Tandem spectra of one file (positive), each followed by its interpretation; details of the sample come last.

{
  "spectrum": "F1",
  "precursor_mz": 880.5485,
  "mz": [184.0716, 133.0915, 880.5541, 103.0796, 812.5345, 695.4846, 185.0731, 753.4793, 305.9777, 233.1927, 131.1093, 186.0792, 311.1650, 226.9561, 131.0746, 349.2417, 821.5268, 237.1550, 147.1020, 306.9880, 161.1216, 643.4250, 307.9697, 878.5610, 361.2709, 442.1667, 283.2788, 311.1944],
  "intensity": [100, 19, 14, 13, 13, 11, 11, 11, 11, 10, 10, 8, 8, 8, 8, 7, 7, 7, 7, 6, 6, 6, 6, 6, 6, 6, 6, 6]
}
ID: No confident match or formula. It comes off at 523 s.

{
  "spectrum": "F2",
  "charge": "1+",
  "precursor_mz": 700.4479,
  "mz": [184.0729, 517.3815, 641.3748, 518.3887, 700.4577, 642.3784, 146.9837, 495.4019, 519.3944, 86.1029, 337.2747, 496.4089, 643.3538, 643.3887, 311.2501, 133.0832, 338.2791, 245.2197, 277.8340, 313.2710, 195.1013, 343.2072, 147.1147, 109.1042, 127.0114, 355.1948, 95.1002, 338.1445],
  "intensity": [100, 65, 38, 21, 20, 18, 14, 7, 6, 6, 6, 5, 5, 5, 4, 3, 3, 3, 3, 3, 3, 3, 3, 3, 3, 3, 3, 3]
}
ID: Ion formula C35H68NNaO9P+; adduct and structure open. It comes off at 504 s.
Peaks: 146.9837: C4H4O4P+; 337.2747: C21H37O3+; 700.4577: C35H68NNaO9P+ (precursor)

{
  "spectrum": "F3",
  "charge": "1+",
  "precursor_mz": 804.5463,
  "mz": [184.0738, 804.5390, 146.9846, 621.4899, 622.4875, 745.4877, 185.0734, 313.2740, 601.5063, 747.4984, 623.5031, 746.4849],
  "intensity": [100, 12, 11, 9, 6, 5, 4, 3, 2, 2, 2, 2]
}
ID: Lipid PC 38:7 (C46H78NO8P, [M+H]+); chains and positions are not fixed. It comes off at 493 s.
Peaks: 146.9846: C4H4O4P+

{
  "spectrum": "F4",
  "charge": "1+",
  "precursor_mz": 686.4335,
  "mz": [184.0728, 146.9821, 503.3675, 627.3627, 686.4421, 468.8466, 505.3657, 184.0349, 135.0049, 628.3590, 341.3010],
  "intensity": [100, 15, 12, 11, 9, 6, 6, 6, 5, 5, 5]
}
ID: Ion formula C34H66NNaO9P+; adduct and structure open. It comes off at 490 s.
Peaks: 135.0049: C5H4NaO3+; 146.9821: C2H5NaO4P+; 503.3675: C31H52O3P+ (loss of C3H14NNaO6); 627.3627: C31H57NaO9P+ (loss of C3H9N); 628.3590: C30H56NNaO9P+ (loss of C4H10); 686.4421: C34H66NNaO9P+ (precursor)

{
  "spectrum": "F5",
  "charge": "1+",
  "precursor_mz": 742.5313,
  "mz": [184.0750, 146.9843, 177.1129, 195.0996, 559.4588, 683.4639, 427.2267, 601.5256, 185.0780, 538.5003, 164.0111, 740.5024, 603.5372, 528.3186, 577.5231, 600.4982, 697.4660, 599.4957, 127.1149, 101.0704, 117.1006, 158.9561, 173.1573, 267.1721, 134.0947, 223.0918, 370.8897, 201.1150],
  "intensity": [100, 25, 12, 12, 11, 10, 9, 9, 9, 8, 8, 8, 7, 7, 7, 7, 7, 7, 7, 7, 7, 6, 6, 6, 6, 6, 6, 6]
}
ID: Ion formula C39H78NNaO8P+; adduct and structure open. Likely class: Glycerophospholipids. Another ion of the same compound would help confirm this. It comes off at 567 s.
Peaks: 134.0947: C7H13NNa+; 146.9843: C4H4O4P+; 195.0996: C9H16NaO3+; 577.5231: C37H69O4+ (loss of C2H9NNaO4P); 683.4639: C36H69NaO8P+ (loss of C3H9N)

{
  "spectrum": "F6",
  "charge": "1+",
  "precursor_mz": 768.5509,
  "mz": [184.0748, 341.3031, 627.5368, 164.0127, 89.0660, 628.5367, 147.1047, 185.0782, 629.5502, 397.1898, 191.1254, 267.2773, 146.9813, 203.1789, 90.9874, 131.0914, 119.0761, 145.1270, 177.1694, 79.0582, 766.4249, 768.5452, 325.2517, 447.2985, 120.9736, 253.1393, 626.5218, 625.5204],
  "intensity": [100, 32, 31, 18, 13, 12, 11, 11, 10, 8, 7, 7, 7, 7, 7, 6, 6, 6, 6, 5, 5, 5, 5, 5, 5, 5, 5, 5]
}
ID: Ion formula C43H79NO8P+; adduct and structure open. It comes off at 606 s.
Peaks: 147.1047: C10H13N+•; 203.1789: C15H23+; 341.3031: C21H41O3+; 627.5368: C41H71O4+ (loss of C2H8NO4P); 629.5502: C41H73O4+ (loss of C2H6NO4P)

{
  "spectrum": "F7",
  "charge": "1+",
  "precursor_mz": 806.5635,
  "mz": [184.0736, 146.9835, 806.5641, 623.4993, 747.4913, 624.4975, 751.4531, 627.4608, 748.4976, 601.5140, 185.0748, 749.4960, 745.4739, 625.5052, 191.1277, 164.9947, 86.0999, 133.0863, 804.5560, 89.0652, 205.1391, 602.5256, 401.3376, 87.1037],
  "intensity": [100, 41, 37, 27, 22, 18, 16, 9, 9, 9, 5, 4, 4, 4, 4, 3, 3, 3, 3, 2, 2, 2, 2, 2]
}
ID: Ion C46H81NO8P+, likely [M+H]+ of C46H80NO8P; structure open. It comes off at 563 s.
Peaks: 146.9835: C4H4O4P+; 747.4913: C43H72O8P+ (loss of C3H9N); 806.5641: C46H81NO8P+ (precursor)

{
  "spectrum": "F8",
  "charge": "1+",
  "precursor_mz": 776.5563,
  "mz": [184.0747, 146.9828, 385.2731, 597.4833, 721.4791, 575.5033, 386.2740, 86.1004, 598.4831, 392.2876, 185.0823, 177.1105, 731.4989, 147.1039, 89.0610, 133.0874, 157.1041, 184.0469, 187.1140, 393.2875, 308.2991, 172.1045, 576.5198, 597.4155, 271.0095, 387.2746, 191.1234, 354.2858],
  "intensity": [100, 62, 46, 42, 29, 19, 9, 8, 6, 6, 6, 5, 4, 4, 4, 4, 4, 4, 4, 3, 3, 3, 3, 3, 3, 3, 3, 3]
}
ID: Ion formula C45H79NO7P+; adduct and structure open. It comes off at 539 s.
Peaks: 185.0823: C9H13O4+; 575.5033: C37H67O4+; 731.4989: C43H72O7P+ (loss of C2H7N)

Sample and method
Organism: Mus musculus
Instrument: maXis 4G
Material: blood
Treatment: taurocholic acid gavage
Extract: methanol-water (7:3)
Title: Bile acids gavage experiment
MassIVE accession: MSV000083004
